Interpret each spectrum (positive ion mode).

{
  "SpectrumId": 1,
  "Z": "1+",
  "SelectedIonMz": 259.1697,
  "peaks": [[81.0337, 120, "C5H5O+"], [81.0700, 37, "C6H9+"], [91.0544, 30, "C7H7+"], [93.0698, 72, "C7H9+"], [95.0855, 34, "C7H11+"], [99.0805, 101, "C6H11O+"], [105.0698, 35, "C8H9+"], [111.0803, 29, "C7H11O+"], [123.0440, 320, "C7H7O2+"], [131.0856, 38, "C10H11+"], [133.1009, 37, "C10H13+"], [137.0598, 49, "C8H9O2+"], [143.0854, 38, "C11H11+"], [145.1012, 42, "C11H13+"], [149.0961, 41, "C10H13O+"], [151.1118, 35, "C10H15O+"], [157.1010, 35, "C12H13+"], [159.1172, 36, "C12H15+"], [161.0962, 57, "C11H13O+ (C6H10O lost)"], [167.1064, 45, "C10H15O2+ (C7H8 lost)"], [171.1174, 38, "C13H15+ (C4H8O2 lost)"], [179.1066, 203, "C11H15O2+ (C6H8 lost)"], [193.1221, 74, "C12H17O2+ (C5H6 lost)"], [201.1638, 37, "C15H21+ (C2H2O2 lost)"], [203.1065, 150, "C13H15O2+ (C4H8 lost)"], [241.1592, 31, "C17H21O+ (H2O lost)"], [241.1955, 30], [259.1694, 999, "C17H23O2+ precursor"]]
}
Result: Tentative composition C17H23O2+. (p = 0.55). Retention 5.3 min.

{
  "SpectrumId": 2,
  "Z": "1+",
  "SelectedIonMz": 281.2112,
  "peaks": [[79.0544, 95, "C6H7+"], [81.0336, 69], [81.0700, 131, "C6H9+"], [83.0492, 36, "C5H7O+"], [83.0856, 61, "C6H11+"], [91.0542, 72, "C7H7+"], [93.0699, 133, "C7H9+"], [95.0491, 129, "C6H7O+"], [95.0855, 136, "C7H11+"], [97.1011, 76, "C7H13+"], [99.0804, 188, "C6H11O+"], [105.0699, 64, "C8H9+"], [107.0855, 90, "C8H11+"], [109.1012, 141, "C8H13+"], [119.0855, 80, "C9H11+"], [121.1012, 67], [125.0960, 51], [133.1010, 57, "C10H13+"], [135.1168, 49, "C10H15+"], [137.0960, 161, "C9H13O+"], [147.1167, 79, "C11H15+"], [149.0961, 67, "C10H13O+"], [151.1117, 449, "C10H15O+"], [161.1324, 41, "C12H17+"], [165.1274, 69, "C11H17O+"], [245.1897, 39, "C17H25O+ (2 H2O lost)"], [263.2005, 667, "C17H27O2+ (H2O lost)"], [281.2110, 999, "C17H29O3+ precursor"]]
}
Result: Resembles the [M+H]+ spectrum of FA 18:2;O (m/z 297.2424); the precursor differs by -CH4. Ion C17H29O3+, neutral C17H28O3. The link is tentative. Retention 5.3 min.

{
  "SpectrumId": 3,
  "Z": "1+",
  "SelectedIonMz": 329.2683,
  "peaks": [[79.0545, 263, "C6H7+"], [81.0701, 999, "C6H9+"], [83.0857, 701, "C6H11+"], [85.1013, 123, "C6H13+"], [93.0698, 444, "C7H9+"], [95.0855, 800, "C7H11+"], [97.0648, 328, "C6H9O+"], [97.1011, 619, "C7H13+"], [107.0854, 454, "C8H11+"], [109.1013, 523, "C8H13+"], [111.0806, 205, "C7H11O+"], [111.1168, 182, "C8H15+"], [119.0855, 90, "C9H11+"], [121.1012, 979], [123.1170, 314, "C9H15+"], [125.0962, 208], [135.1167, 914, "C10H15+"], [137.1322, 229, "C10H17+"], [139.1119, 128, "C9H15O+"], [149.1329, 288, "C11H17+"], [153.1271, 96, "C10H17O+"], [163.1476, 206, "C12H19+"], [219.2109, 585, "C16H27+"], [237.2216, 608, "C16H29O+ (C3H8O3 lost)"], [268.2634, 484], [269.1896, 486], [311.2582, 512, "C19H35O3+ (H2O lost)"], [329.2703, 444, "C19H37O4+ precursor"]]
}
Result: Ion C19H37O4+, likely [M+H]+ of C19H36O4; structure open. Class: Glycerolipids. (p = 0.97). Retention 5.3 min.

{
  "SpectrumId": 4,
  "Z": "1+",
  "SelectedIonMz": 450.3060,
  "peaks": [[79.0544, 75, "C6H7+"], [81.0701, 50, "C6H9+"], [83.0856, 125, "C6H11+"], [93.0699, 65, "C7H9+"], [97.1012, 541, "C7H13+"], [107.0855, 237, "C8H11+"], [109.1010, 43, "C8H13+"], [125.0961, 999], [135.0803, 199], [143.1066, 114, "C8H15O2+"], [153.0910, 275, "C9H13O2+"], [171.1016, 144, "C9H15O3+"], [171.1380, 113, "C10H19O2+"], [189.1121, 613, "C9H17O4+"], [199.1322, 45, "C11H19O3+"], [217.1434, 745, "C11H21O4+"], [227.1278, 193, "C12H19O4+"], [245.1379, 49, "C12H21O5+"], [273.1696, 62, "C14H25O5+"], [277.1801, 34], [313.2010, 44], [359.2441, 56], [369.2271, 201, "C20H33O6+ (C2H11NO2 lost)"], [387.2383, 56, "C20H35O7+ (C2H9NO lost)"], [415.2687, 677, "C22H39O7+ (H2O + NH3 lost)"]]
}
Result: The ion is C22H44NO8+. (p = 0.98). Retention 5.4 min.

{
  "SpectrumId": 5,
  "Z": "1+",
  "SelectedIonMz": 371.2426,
  "peaks": [[79.0544, 240, "C6H7+"], [81.0700, 198, "C6H9+"], [83.0856, 181, "C6H11+"], [85.0646, 48, "C5H9O+"], [91.0541, 59, "C7H7+"], [93.0699, 71, "C7H9+"], [95.0491, 47, "C6H7O+"], [95.0854, 243, "C7H11+"], [97.1012, 349, "C7H13+"], [107.0856, 211, "C8H11+"], [109.1011, 999, "C8H13+"], [111.0804, 60, "C7H11O+"], [119.0856, 98, "C9H11+"], [121.1011, 62], [123.0801, 49], [125.0960, 285], [137.0961, 131, "C9H13O+"], [145.1013, 73, "C11H13+"], [149.0955, 58, "C10H13O+"], [155.1064, 111, "C9H15O2+"], [163.1115, 63, "C11H15O+"], [173.1174, 162, "C9H17O3+"], [183.1376, 93, "C11H19O2+"], [191.1065, 76, "C12H15O2+"], [199.1324, 58, "C11H19O3+"], [227.1279, 85, "C12H19O4+"], [229.1428, 64, "C12H21O4+"], [371.2432, 303, "C20H35O6+ precursor"]]
}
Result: Tentative composition C20H35O6+. (p = 0.82). Retention 5.4 min.

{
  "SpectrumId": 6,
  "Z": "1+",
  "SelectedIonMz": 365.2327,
  "peaks": [[79.0544, 39], [81.0700, 54, "C6H9+"], [93.0700, 45, "C7H9+"], [95.0855, 46, "C7H11+"], [99.0804, 42, "C6H11O+"], [105.0699, 30], [107.0855, 65, "C8H11+"], [109.0650, 31], [109.1012, 33], [121.1011, 33], [149.0963, 31], [151.0750, 32], [151.1117, 31], [165.0908, 96, "C10H13O2+"], [193.1222, 999, "C12H17O2+"], [239.1252, 40], [245.1903, 32], [249.1094, 30], [291.1950, 109, "C18H27O3+ (C3H6O2 lost)"], [365.2310, 202, "C21H33O5+ precursor"]]
}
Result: The ion is C21H33O5+. (p = 0.95). Retention 5.4 min.

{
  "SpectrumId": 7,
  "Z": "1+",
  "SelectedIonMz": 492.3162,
  "peaks": [[79.0544, 73, "C6H7+"], [81.0699, 166, "C6H9+"], [83.0858, 79, "C6H11+"], [93.0698, 178, "C7H9+"], [95.0857, 75, "C7H11+"], [97.0650, 86, "C6H9O+"], [97.1011, 396, "C7H13+"], [107.0856, 236, "C8H11+"], [109.1012, 71, "C8H13+"], [121.1010, 421], [125.0961, 680], [135.0799, 166], [139.1116, 572, "C9H15O+"], [149.0967, 100, "C10H13O+"], [153.0908, 134, "C9H13O2+"], [171.1008, 78, "C9H15O3+"], [185.1169, 68, "C10H17O3+"], [189.1120, 185, "C9H17O4+"], [203.1279, 395, "C10H19O4+"], [217.1436, 276, "C11H21O4+"], [227.1273, 426, "C12H19O4+"], [231.1597, 102, "C12H23O4+"], [241.1433, 993, "C13H21O4+"], [245.1378, 100, "C12H21O5+"], [259.1537, 403, "C13H23O5+"], [273.1681, 216], [411.2370, 155, "C22H35O7+ (C2H11NO2 lost)"], [457.2793, 999, "C24H41O8+ (H2O + NH3 lost)"]]
}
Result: Ion C24H46NO9+, likely [M+NH4]+ of C24H42O9; structure open. (p = 1.00). Retention 5.5 min.

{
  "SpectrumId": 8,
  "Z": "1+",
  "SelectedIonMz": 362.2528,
  "peaks": [[79.0545, 144, "C6H7+"], [81.0701, 93, "C6H9+"], [83.0856, 946, "C6H11+"], [93.0698, 160, "C7H9+"], [95.0858, 129, "C7H11+"], [97.1012, 594, "C7H13+"], [107.0855, 291, "C8H11+"], [108.0887, 64], [109.1011, 65, "C8H13+"], [111.0802, 601, "C7H11O+"], [121.1019, 69], [125.0960, 995], [129.0911, 330, "C7H13O2+"], [135.0797, 260], [139.0751, 308, "C8H11O2+"], [153.0908, 300, "C9H13O2+"], [157.0856, 334, "C8H13O3+"], [157.1223, 214, "C9H17O2+"], [171.1015, 68, "C9H15O3+"], [171.1383, 134, "C10H19O2+"], [175.0966, 229, "C8H15O4+"], [180.2341, 60], [185.1178, 87, "C10H17O3+"], [189.1121, 74, "C9H17O4+"], [199.1318, 93, "C11H19O3+"], [203.1275, 729, "C10H19O4+"], [217.1434, 999, "C11H21O4+"], [347.0114, 59]]
}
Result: The ion is C18H36NO6+. Class: Fatty Acyls. (p = 0.95). Retention 5.5 min.

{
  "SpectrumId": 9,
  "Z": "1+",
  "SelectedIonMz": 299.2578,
  "peaks": [[81.0700, 931, "C6H9+"], [83.0857, 971, "C6H11+"], [85.1013, 155, "C6H13+"], [91.0542, 198, "C7H7+"], [93.0701, 321, "C7H9+"], [95.0855, 999, "C7H11+"], [97.0647, 193, "C6H9O+"], [97.1011, 847, "C7H13+"], [107.0854, 306, "C8H11+"], [109.1010, 611, "C8H13+"], [111.0802, 373, "C7H11O+"], [111.1168, 219, "C8H15+"], [119.0852, 359, "C9H11+"], [121.1013, 513], [123.1165, 351, "C9H15+"], [125.0961, 263], [133.1009, 475, "C10H13+"], [135.1166, 387, "C10H15+"], [137.1324, 260, "C10H17+"], [147.1164, 317, "C11H15+"], [149.1324, 173, "C11H17+"], [151.1480, 202, "C11H19+"], [161.1324, 336, "C12H17+"], [175.0970, 291], [217.1952, 667], [235.2051, 500], [245.2260, 189, "C18H29+ (3 H2O lost)"], [263.2374, 153, "C18H31O+ (2 H2O lost)"]]
}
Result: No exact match. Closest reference: FA 18:2 ([M+H]+ 281.2475), shifted by +18.0106 (+H2O). That gives C18H35O3+. The scaffold is a hypothesis. Retention 5.5 min.

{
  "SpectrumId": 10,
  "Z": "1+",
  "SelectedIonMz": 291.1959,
  "peaks": [[79.0544, 129, "C6H7+"], [81.0700, 162, "C6H9+"], [91.0542, 111, "C7H7+"], [93.0698, 195, "C7H9+"], [95.0494, 124, "C6H7O+"], [95.0856, 232, "C7H11+"], [97.0651, 125, "C6H9O+"], [105.0699, 127, "C8H9+"], [107.0491, 999, "C7H7O+"], [107.0856, 142, "C8H11+"], [119.0855, 171, "C9H11+"], [121.0646, 162, "C8H9O+"], [121.1013, 104], [123.0804, 104], [133.1013, 104, "C10H13+"], [135.0804, 107], [137.0962, 108, "C9H13O+"], [149.0961, 456, "C10H13O+"], [151.1115, 139, "C10H15O+"], [161.0965, 139, "C11H13O+"], [163.1117, 305, "C11H15O+"], [165.0911, 122, "C10H13O2+"], [171.1170, 102, "C13H15+"], [175.1117, 110, "C12H15O+"], [193.1222, 190], [245.1910, 117], [273.1846, 163, "C18H25O2+ (H2O lost)"], [291.1953, 948, "C18H27O3+ precursor"]]
}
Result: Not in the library, but it fragments like FA 18:4 offset by +13.9793 = +O -H2. That gives C18H26O3 ([M+H]+). The link is tentative. Retention 5.5 min.

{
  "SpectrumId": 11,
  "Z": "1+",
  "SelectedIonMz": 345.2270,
  "peaks": [[79.0544, 80, "C6H7+"], [81.0702, 76, "C6H9+"], [83.0857, 999, "C6H11+"], [93.0698, 144, "C7H9+"], [95.0854, 136, "C7H11+"], [97.0649, 41, "C6H9O+"], [97.1012, 514, "C7H13+"], [107.0854, 244, "C8H11+"], [109.1011, 60, "C8H13+"], [111.0804, 607, "C7H11O+"], [119.0852, 46, "C9H11+"], [121.0650, 41, "C8H9O+"], [125.0961, 688], [129.0909, 208, "C7H13O2+"], [135.0805, 170], [139.0753, 423, "C8H11O2+"], [143.1065, 38], [153.0909, 177, "C9H13O2+"], [157.0859, 313, "C8H13O3+"], [157.1223, 106, "C9H17O2+"], [171.1019, 47, "C9H15O3+"], [171.1380, 78, "C10H19O2+"], [175.0964, 192, "C8H15O4+"], [185.1171, 41, "C10H17O3+"], [189.1116, 50, "C9H17O4+"], [203.1276, 539, "C10H19O4+"], [217.1434, 397, "C11H21O4+"], [327.2524, 47]]
}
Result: Ion C18H33O6+, likely [M+H]+ of C18H32O6; structure open. Class: Fatty Acyls. (p = 0.96). Retention 5.5 min.

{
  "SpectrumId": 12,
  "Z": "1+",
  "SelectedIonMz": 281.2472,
  "peaks": [[79.0544, 164, "C6H7+"], [81.0700, 999, "C6H9+"], [83.0857, 741, "C6H11+"], [91.0542, 236, "C7H7+"], [93.0700, 372, "C7H9+"], [95.0855, 997, "C7H11+"], [97.1012, 715, "C7H13+"], [105.0699, 244, "C8H9+"], [107.0855, 387, "C8H11+"], [109.1012, 620, "C8H13+"], [111.1170, 183, "C8H15+"], [119.0855, 351, "C9H11+"], [121.1012, 400], [123.1165, 347, "C9H15+"], [125.0963, 161], [133.1011, 431, "C10H13+"], [135.1168, 318, "C10H15+"], [137.0961, 218, "C9H13O+"], [137.1321, 175, "C10H17+"], [139.0751, 266, "C8H11O2+"], [147.1165, 447, "C11H15+"], [149.1324, 156, "C11H17+"], [161.1325, 375], [175.1478, 160], [217.1950, 464, "C16H25+ (C2H8O2 lost)"], [235.0965, 153], [235.2060, 392, "C16H27O+ (C2H6O lost)"], [245.2264, 171, "C18H29+ (2 H2O lost)"]]
}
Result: The ion is C18H33O2+. Class: Fatty Acyls. (p = 1.00). Retention 5.5 min.

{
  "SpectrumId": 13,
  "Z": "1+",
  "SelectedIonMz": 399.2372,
  "peaks": [[79.0544, 75, "C6H7+"], [81.0700, 151, "C6H9+"], [83.0856, 237, "C6H11+"], [85.0648, 31], [91.0541, 59, "C7H7+"], [93.0698, 69, "C7H9+"], [95.0856, 87, "C7H11+"], [97.1012, 696, "C7H13+"], [107.0855, 189, "C8H11+"], [109.1012, 999, "C8H13+"], [111.0805, 63, "C7H11O+"], [119.0856, 84, "C9H11+"], [125.0961, 690], [135.0805, 69], [137.0960, 48, "C9H13O+"], [143.1064, 35], [153.0911, 50, "C9H13O2+"], [155.1066, 80, "C9H15O2+"], [171.1017, 88, "C9H15O3+"], [173.1172, 179, "C9H17O3+"], [189.1120, 445, "C9H17O4+"], [227.1278, 191, "C12H19O4+"], [399.2379, 617, "C21H35O7+ precursor"]]
}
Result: The ion is C21H35O7+. Possibly formed in the source. (p = 0.94). Retention 5.5 min.

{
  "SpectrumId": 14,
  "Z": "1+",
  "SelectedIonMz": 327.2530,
  "peaks": [[79.0544, 155, "C6H7+"], [81.0700, 970, "C6H9+"], [83.0857, 709, "C6H11+"], [85.0649, 999, "C5H9O+"], [85.1013, 201, "C6H13+"], [91.0542, 141, "C7H7+"], [93.0698, 257, "C7H9+"], [95.0855, 919, "C7H11+"], [97.1011, 522, "C7H13+"], [99.0804, 387, "C6H11O+"], [105.0699, 145, "C8H9+"], [107.0854, 209, "C8H11+"], [109.1012, 552, "C8H13+"], [111.0804, 214, "C7H11O+"], [111.1167, 224, "C8H15+"], [113.0960, 295, "C7H13O+"], [119.0851, 177, "C9H11+"], [121.1012, 297], [123.1168, 413, "C9H15+"], [133.1012, 235, "C10H13+"], [135.1168, 370, "C10H15+"], [137.1326, 279, "C10H17+"], [147.1169, 236, "C11H15+"], [161.1321, 204, "C12H17+"], [217.1953, 329], [235.2056, 136], [271.2269, 645], [327.2535, 876, "C19H35O4+ precursor"]]
}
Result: Level 3: related to FA 18:2;O, with +CH2O (+30.0106 Da). Formula C19H34O4, [M+H]+. The link is tentative. Retention 5.5 min.

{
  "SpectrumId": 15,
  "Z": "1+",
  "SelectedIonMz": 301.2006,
  "peaks": [[79.0542, 82, "C6H7+"], [81.0699, 139, "C6H9+"], [83.0492, 208, "C5H7O+"], [93.0698, 105, "C7H9+"], [95.0854, 89, "C7H11+"], [97.0646, 85, "C6H9O+"], [107.0854, 171, "C8H11+"], [109.1012, 232, "C8H13+"], [111.0439, 649, "C6H7O2+"], [111.0806, 174, "C7H11O+"], [119.0854, 99, "C9H11+"], [121.1011, 167], [131.0852, 80, "C10H11+"], [135.1169, 292, "C10H15+"], [145.1014, 236, "C11H13+"], [147.1173, 83, "C11H15+"], [149.0957, 136, "C10H13O+"], [153.1275, 679, "C10H17O+"], [163.1117, 907, "C11H15O+"], [173.0956, 229], [181.1223, 916, "C11H17O2+"], [191.1064, 781], [209.1170, 288], [227.0592, 183], [227.1277, 999, "C12H19O4+ (C4H10O lost)"], [245.0693, 243], [255.1582, 103, "C14H23O4+ (C2H6O lost)"], [263.0797, 76]]
}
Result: Ion C16H29O5+, likely [M+H]+ of C16H28O5; structure open. (p = 0.95). Retention 5.5 min.
Structure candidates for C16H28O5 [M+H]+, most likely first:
- diethyl 4-oxododecanedioate, CCOC(=O)CCCCCCCC(=O)CCC(=O)OCC 47%
- other 53%

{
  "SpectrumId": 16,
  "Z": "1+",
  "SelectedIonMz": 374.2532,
  "peaks": [[79.0544, 127, "C6H7+"], [81.0701, 216, "C6H9+"], [93.0696, 32], [95.0492, 37], [95.0855, 224, "C7H11+"], [97.1013, 96, "C7H13+"], [105.0699, 150, "C8H9+"], [107.0853, 43, "C8H11+"], [123.0804, 999], [125.0960, 142], [133.0647, 35], [141.0909, 394, "C8H13O2+"], [143.1063, 40, "C8H15O2+"], [151.0752, 383, "C9H11O2+"], [169.0857, 167, "C9H13O3+"], [187.0964, 408, "C9H15O4+"], [193.1217, 38], [255.2318, 206, "C16H31O2+"], [293.1751, 34], [311.1854, 44, "C17H27O5+ (C2H9NO lost)"], [329.1958, 391, "C17H29O6+ (C2H7N lost)"], [357.2266, 38]]
}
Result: Tentative composition C19H36NO6+. This ion alone may not settle the call. (p = 0.73). Retention 5.6 min.

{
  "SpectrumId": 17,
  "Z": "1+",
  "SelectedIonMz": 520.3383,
  "peaks": [[86.0965, 212, "C5H12N+"], [104.1069, 696, "C5H14NO+"], [105.0333, 34], [124.9997, 103, "C2H6O4P+"], [149.0597, 138, "C9H9O2+"], [184.0732, 999, "C5H15NO4P+"], [502.3282, 74, "C26H49NO6P+ (H2O lost)"], [520.3406, 204, "C26H51NO7P+ precursor"]]
}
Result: Level 3: LPC 18:2 | C26H50NO7P | [M+H]+. Double-bond position and branching are not determined. Retention 5.6 min.

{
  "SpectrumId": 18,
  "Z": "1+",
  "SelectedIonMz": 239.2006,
  "peaks": [[79.0542, 131, "C6H7+"], [81.0335, 91, "C5H5O+"], [81.0700, 872, "C6H9+"], [83.0858, 237, "C6H11+"], [85.0649, 107, "C5H9O+"], [91.0540, 121, "C7H7+"], [93.0697, 113, "C7H9+"], [95.0855, 999, "C7H11+"], [97.1011, 248, "C7H13+"], [105.0698, 134, "C8H9+"], [107.0854, 130, "C8H11+"], [109.1012, 502, "C8H13+"], [111.1168, 101, "C8H15+"], [119.0854, 175, "C9H11+"], [121.1011, 150], [123.1167, 270, "C9H15+"], [133.1010, 219], [135.1161, 90, "C10H15+"], [137.0959, 113, "C9H13O+"], [137.1323, 110, "C10H17+"], [147.1166, 153], [149.0962, 296], [193.1224, 209], [193.1951, 205, "C14H25+ (CH2O2 lost)"], [203.1788, 217, "C15H23+ (2 H2O lost)"], [211.2052, 234, "C14H27O+ (CO lost)"], [221.1536, 84], [221.1901, 220, "C15H25O+ (H2O lost)"]]
}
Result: The ion is C15H27O2+. (p = 1.00). Retention 5.6 min.

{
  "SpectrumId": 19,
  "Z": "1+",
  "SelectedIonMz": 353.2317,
  "peaks": [[79.0543, 75, "C6H7+"], [81.0700, 114, "C6H9+"], [91.0542, 51, "C7H7+"], [93.0698, 98, "C7H9+"], [95.0858, 127, "C7H11+"], [99.0804, 73, "C6H11O+"], [107.0855, 128, "C8H11+"], [109.1010, 128, "C8H13+"], [121.1011, 98], [123.0800, 56], [123.1165, 62, "C9H15+"], [133.1012, 51, "C10H13+"], [135.1167, 88, "C10H15+"], [137.0958, 57, "C9H13O+"], [149.0956, 54, "C10H13O+"], [149.1325, 59, "C11H17+"], [151.1119, 60, "C10H15O+"], [159.1169, 58, "C12H15+"], [191.1064, 85, "C12H15O2+"], [193.1222, 80, "C12H17O2+"], [205.1223, 51, "C13H17O2+"], [209.1175, 83, "C12H17O3+"], [261.1853, 80, "C17H25O2+ (C3H8O3 lost)"], [261.2209, 87, "C18H29O+ (C2H4O4 lost)"], [289.1802, 223, "C18H25O3+ (C2H8O2 lost)"], [307.1897, 102, "C18H27O4+ (C2H6O lost)"], [335.2241, 50], [353.2301, 999, "C20H33O5+ precursor"]]
}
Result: The ion is C20H33O5+. (p = 0.97). Retention 5.6 min.

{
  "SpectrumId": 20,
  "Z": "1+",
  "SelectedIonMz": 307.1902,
  "peaks": [[79.0546, 252, "C6H7+"], [81.0701, 744, "C6H9+"], [83.0856, 166, "C6H11+"], [93.0699, 313, "C7H9+"], [95.0855, 999, "C7H11+"], [97.0647, 177, "C6H9O+"], [99.0804, 196, "C6H11O+"], [105.0699, 435, "C8H9+"], [107.0856, 252, "C8H11+"], [109.0647, 202, "C7H9O+"], [109.1013, 353, "C8H13+"], [119.0853, 179, "C9H11+"], [121.1012, 287], [123.0804, 926], [123.1166, 205, "C9H15+"], [131.0854, 234, "C10H11+"], [133.1015, 233, "C10H13+"], [135.0802, 165], [135.1168, 225, "C10H15+"], [145.1009, 260, "C11H13+"], [147.1166, 187, "C11H15+"], [149.0958, 209, "C10H13O+"], [151.0757, 272, "C9H11O2+"], [151.1117, 329, "C10H15O+"], [163.1115, 204, "C11H15O+"], [165.0910, 480, "C10H13O2+"], [289.1798, 477, "C18H25O3+ (H2O lost)"], [307.1895, 437, "C18H27O4+ precursor"]]
}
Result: The ion is C18H27O4+. (p = 1.00). Retention 5.6 min.

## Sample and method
Organism listed for the study: Homo sapiens
MS platform: Q Exactive
Sample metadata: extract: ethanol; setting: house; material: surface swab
Title: Homechem LCMS data
